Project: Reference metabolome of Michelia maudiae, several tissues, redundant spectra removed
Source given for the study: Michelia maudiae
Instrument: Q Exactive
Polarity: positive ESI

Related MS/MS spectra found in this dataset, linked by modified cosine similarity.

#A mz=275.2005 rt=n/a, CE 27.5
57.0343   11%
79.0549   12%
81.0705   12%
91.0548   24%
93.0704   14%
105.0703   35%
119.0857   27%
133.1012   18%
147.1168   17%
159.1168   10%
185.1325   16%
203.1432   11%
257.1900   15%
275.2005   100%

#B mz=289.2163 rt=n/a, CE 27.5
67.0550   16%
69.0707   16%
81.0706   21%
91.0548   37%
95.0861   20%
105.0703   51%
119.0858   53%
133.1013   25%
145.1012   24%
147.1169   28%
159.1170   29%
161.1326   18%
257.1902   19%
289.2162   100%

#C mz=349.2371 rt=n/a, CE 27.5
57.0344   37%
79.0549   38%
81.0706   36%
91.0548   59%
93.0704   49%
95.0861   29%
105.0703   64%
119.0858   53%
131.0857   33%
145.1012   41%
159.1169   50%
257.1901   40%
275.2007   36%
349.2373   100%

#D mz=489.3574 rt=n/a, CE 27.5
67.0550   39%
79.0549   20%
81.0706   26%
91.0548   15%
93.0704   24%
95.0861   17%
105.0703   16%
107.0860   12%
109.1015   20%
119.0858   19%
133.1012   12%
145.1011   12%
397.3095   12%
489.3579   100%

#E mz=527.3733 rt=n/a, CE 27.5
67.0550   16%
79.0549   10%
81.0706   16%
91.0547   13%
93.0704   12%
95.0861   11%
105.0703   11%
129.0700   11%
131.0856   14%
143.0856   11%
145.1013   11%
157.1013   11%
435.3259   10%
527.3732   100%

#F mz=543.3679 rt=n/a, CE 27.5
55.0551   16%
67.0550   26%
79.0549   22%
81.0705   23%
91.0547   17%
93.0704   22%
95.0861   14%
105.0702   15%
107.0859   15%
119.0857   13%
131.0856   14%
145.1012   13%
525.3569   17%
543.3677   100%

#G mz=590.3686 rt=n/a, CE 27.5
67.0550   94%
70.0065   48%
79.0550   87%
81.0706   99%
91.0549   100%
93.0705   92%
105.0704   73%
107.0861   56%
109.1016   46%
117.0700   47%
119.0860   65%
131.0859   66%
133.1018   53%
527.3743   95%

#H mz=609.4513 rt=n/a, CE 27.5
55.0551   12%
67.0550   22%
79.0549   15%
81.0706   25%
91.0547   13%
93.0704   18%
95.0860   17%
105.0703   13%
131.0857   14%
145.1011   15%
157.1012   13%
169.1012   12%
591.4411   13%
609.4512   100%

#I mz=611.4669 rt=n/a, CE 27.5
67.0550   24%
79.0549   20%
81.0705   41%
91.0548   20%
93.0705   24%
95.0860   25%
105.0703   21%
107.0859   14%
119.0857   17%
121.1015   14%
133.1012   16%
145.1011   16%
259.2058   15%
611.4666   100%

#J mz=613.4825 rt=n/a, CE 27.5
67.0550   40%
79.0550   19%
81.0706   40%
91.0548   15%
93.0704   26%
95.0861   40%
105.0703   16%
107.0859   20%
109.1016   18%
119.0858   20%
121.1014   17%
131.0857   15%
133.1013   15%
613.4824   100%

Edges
J = D +C9H16 (124.1251)
J = I +H2 (2.0156)
F = D +C3H2O (54.0105)
D = C +C9H16O (140.1203)
H = D +C9H12 (120.0939)
E = D +C3H2 (38.0159)
D = A +C12H22O3 (214.1569)
G = D +C3H3NO3 (101.0112)
D = B +C11H20O3 (200.1411)

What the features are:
J: Likely formula C39H64O5 ([M+H]+, ion C39H65O5+). Likely class: Glycerolipids.
D: Composition C30H49O5+; not identified further.
I: Composition C39H63O5+; not identified further.
F: Composition C33H51O6+; not identified further.
C: Composition C21H33O4+; not identified further.
H: Composition C39H61O5+; not identified further.
E: Composition C33H51O5+; not identified further.
A: Composition C18H27O2+; not identified further. Likely class: Fatty Acyls.
G: Formula C33H51NO8 ([M+H]+), rings plus double bonds: 9. No structure assigned.
B: Composition C19H29O2+; not identified further.
